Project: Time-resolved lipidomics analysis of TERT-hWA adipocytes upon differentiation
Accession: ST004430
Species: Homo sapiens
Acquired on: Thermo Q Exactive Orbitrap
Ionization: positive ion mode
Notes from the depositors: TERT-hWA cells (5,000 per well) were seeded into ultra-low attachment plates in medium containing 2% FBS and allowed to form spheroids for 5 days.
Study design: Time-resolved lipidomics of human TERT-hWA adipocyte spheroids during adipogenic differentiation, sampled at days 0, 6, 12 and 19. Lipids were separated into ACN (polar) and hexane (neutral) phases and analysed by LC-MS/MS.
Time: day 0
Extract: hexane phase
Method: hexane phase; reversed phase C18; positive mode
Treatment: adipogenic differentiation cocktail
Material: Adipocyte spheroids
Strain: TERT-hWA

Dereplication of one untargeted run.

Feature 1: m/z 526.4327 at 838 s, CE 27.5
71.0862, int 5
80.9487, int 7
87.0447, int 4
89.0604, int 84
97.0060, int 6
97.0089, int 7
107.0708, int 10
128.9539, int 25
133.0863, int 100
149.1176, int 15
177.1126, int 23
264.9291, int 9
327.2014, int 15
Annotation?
Ion C27H60NO8+, likely [M+NH4]+ of C27H56O8; structure open. Class: Organooxygen compounds. Estimated probability 0.91.
Possible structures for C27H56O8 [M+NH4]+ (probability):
  CCCCCCCCCCCCCOCCOCCOCCOCCOCCOCCOCCO, p=0.27
  CC(C)CCCCCCCCCCOCCOCCOCCOCCOCCOCCOCCO, p=0.07
  CCCCCCCCCCCC(C)OCCOCCOCCOCCOCCOCCOCCO (in silico), p=0.04
  something else, p=0.62
Peaks:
  327.2014 C14H31O8+
  149.1176 C7H17O3+
  107.0708 C4H11O3+
  87.0447 C4H7O2+
  71.0862 C5H11+

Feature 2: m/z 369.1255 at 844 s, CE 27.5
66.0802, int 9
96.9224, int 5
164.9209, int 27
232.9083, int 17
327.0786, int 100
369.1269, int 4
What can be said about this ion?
Ion C21H22O4P+, likely [M+H]+ of C21H21O4P; structure open. Class: Organic phosphoric acids and derivatives. Estimated probability 0.96.
Possible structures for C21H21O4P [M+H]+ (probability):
  2-Isopropylphenyl diphenyl phosphate, CC(C)c1ccccc1OP(=O)(Oc1ccccc1)Oc1ccccc1, p=0.24
  diphenyl (4-propan-2-ylphenyl) phosphate, CC(C)c1ccc(OP(=O)(Oc2ccccc2)Oc2ccccc2)cc1, p=0.07
  something else, p=0.69
Peaks:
  369.1269 precursor
  327.0786 C18H16O4P+ loss of C3H6

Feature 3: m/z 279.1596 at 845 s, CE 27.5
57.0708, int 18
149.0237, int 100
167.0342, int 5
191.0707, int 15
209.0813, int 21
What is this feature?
Ion C16H23O4+, likely [M+H]+ of C16H22O4; structure open. Class: Benzene and substituted derivatives. Estimated probability 0.96.
Possible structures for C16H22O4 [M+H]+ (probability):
  2-O-pentan-2-yl 1-O-propyl benzene-1,2-dicarboxylate, CCCOC(=O)c1ccccc1C(=O)OC(C)CCC, p=0.06
  Dibutyl phthalate, CCCCOC(=O)c1ccccc1C(=O)OCCCC, p=0.04
  Diisobutyl phthalate, CC(C)COC(=O)c1ccccc1C(=O)OCC(C)C, p=0.03
  something else, p=0.87
Peaks:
  209.0813 C11H13O4+ loss of C5H10
  191.0707 C11H11O3+ loss of C5H12O
  167.0342 C8H7O4+
  149.0237 C8H5O3+
  57.0708 C4H9+

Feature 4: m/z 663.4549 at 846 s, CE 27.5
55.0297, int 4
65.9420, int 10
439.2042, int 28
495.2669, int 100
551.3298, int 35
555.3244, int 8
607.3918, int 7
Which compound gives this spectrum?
C42H63O4P, seen as [M+H]+. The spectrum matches Tris(2,4-di-tert-butylphenyl)phosphate, O(c1ccc(C(C)(C)C)cc1C(C)(C)C)P(=O)(Oc1ccc(C(C)(C)C)cc1C(C)(C)C)Oc1ccc(C(C)(C)C)cc1C(C)(C)C (MSI level 2). Belongs to Organic phosphoric acids and derivatives.
Peaks:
  607.3918 C38H56O4P+ loss of C4H8
  551.3298 C34H48O4P+
  495.2669 C30H40O4P+
  439.2042 C26H32O4P+

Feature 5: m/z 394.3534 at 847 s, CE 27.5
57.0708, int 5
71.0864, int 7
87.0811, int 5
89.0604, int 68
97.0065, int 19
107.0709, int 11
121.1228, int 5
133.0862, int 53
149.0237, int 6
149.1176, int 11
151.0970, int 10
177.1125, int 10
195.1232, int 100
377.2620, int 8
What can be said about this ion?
Ion C21H48NO5+, likely [M+NH4]+ of C21H44O5; structure open. Class: Organooxygen compounds. Estimated probability 0.95.
Possible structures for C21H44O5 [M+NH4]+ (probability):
  2-[2-[2-(2-tridecoxyethoxy)ethoxy]ethoxy]ethanol, CCCCCCCCCCCCCOCCOCCOCCOCCO, p=0.13
  2-[2-[2-(2-tridecan-7-yloxyethoxy)ethoxy]ethoxy]ethanol, CCCCCCC(CCCCCC)OCCOCCOCCOCCO, p=0.06
  CCCCCCCCCCCC(C)OCCOCCOCCOCCO (in silico), p=0.04
  something else, p=0.77
Peaks:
  195.1232 C8H19O5+
  151.0970 C6H15O4+
  149.1176 C7H17O3+
  107.0709 C4H11O3+
  87.0811 C5H11O+
  71.0864 C5H11+
  57.0708 C4H9+

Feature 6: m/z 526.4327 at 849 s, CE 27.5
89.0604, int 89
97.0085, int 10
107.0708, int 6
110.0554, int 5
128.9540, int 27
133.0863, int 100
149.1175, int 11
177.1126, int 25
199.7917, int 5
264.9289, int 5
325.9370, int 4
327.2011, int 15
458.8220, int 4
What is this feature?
Ion C27H60NO8+, likely [M+NH4]+ of C27H56O8; structure open. Class: Organooxygen compounds. Estimated probability 0.92.
Possible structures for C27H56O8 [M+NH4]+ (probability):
  CCCCCCCCCCCCCOCCOCCOCCOCCOCCOCCOCCO, p=0.27
  CC(C)CCCCCCCCCCOCCOCCOCCOCCOCCOCCOCCO, p=0.07
  CCCCCCCCCCCC(C)OCCOCCOCCOCCOCCOCCOCCO (in silico), p=0.04
  something else, p=0.62
Peaks:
  149.1175 C7H17O3+
  107.0708 C4H11O3+

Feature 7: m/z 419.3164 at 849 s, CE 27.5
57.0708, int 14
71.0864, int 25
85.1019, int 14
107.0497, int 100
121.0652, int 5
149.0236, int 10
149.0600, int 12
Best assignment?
Ion C26H43O4+, likely [M+H]+ of C26H42O4; structure open. Estimated probability 0.98.
Peaks:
  149.0600 C9H9O2+
  149.0236 C8H5O3+
  121.0652 C8H9O+
  107.0497 C7H7O+
  85.1019 C6H13+
  71.0864 C5H11+
  57.0708 C4H9+

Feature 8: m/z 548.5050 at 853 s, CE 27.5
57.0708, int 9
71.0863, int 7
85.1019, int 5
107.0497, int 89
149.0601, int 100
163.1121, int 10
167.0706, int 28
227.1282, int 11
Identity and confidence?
Ion formula C35H66NO3+; adduct and structure open. Class: Fatty Acyls. Estimated probability 0.99.
Peaks:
  167.0706 C9H11O3+
  163.1121 C11H15O+
  149.0601 C9H9O2+
  107.0497 C7H7O+
  85.1019 C6H13+
  71.0863 C5H11+
  57.0708 C4H9+

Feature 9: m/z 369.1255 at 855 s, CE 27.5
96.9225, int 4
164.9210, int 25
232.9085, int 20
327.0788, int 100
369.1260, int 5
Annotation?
Ion C21H22O4P+, likely [M+H]+ of C21H21O4P; structure open. Class: Organic phosphoric acids and derivatives. Estimated probability 0.97.
Possible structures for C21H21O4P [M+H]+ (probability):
  2-Isopropylphenyl diphenyl phosphate, CC(C)c1ccccc1OP(=O)(Oc1ccccc1)Oc1ccccc1, p=0.24
  diphenyl (4-propan-2-ylphenyl) phosphate, CC(C)c1ccc(OP(=O)(Oc2ccccc2)Oc2ccccc2)cc1, p=0.07
  something else, p=0.69
Peaks:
  369.1260 precursor
  327.0788 C18H16O4P+ loss of C3H6

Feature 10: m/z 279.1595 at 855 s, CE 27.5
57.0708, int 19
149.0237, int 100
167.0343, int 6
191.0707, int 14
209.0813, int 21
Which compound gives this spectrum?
Ion C16H23O4+, likely [M+H]+ of C16H22O4; structure open. Class: Benzene and substituted derivatives. Estimated probability 0.96.
Possible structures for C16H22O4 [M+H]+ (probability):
  2-O-pentan-2-yl 1-O-propyl benzene-1,2-dicarboxylate, CCCOC(=O)c1ccccc1C(=O)OC(C)CCC, p=0.06
  Dibutyl phthalate, CCCCOC(=O)c1ccccc1C(=O)OCCCC, p=0.04
  Diisobutyl phthalate, CC(C)COC(=O)c1ccccc1C(=O)OCC(C)C, p=0.03
  something else, p=0.87
Peaks:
  209.0813 C11H13O4+ loss of C5H10
  191.0707 C11H11O3+ loss of C5H12O
  167.0343 C8H7O4+
  149.0237 C8H5O3+
  57.0708 C4H9+

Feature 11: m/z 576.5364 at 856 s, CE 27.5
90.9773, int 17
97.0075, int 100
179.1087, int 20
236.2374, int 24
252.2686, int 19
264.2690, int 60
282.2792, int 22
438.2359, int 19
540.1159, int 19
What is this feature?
Level 3: Cer 37:3;O2 | C37H69NO3 | [M+H]+.
Peaks:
  282.2792 C18H36NO+
  264.2690 C18H34N+
  252.2686 C17H34N+
  236.2374 C16H30N+

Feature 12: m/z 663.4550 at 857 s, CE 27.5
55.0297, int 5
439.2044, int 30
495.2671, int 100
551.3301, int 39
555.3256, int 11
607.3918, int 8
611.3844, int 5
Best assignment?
Putatively Tris(2,4-di-tert-butylphenyl)phosphate (C42H63O4P, [M+H]+): CC(C)(C)c1ccc(OP(=O)(Oc2ccc(C(C)(C)C)cc2C(C)(C)C)Oc2ccc(C(C)(C)C)cc2C(C)(C)C)c(C(C)(C)C)c1. Class: Organic phosphoric acids and derivatives.
Peaks:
  607.3918 C38H56O4P+ loss of C4H8
  551.3301 C34H48O4P+
  495.2671 C30H40O4P+
  439.2044 C26H32O4P+
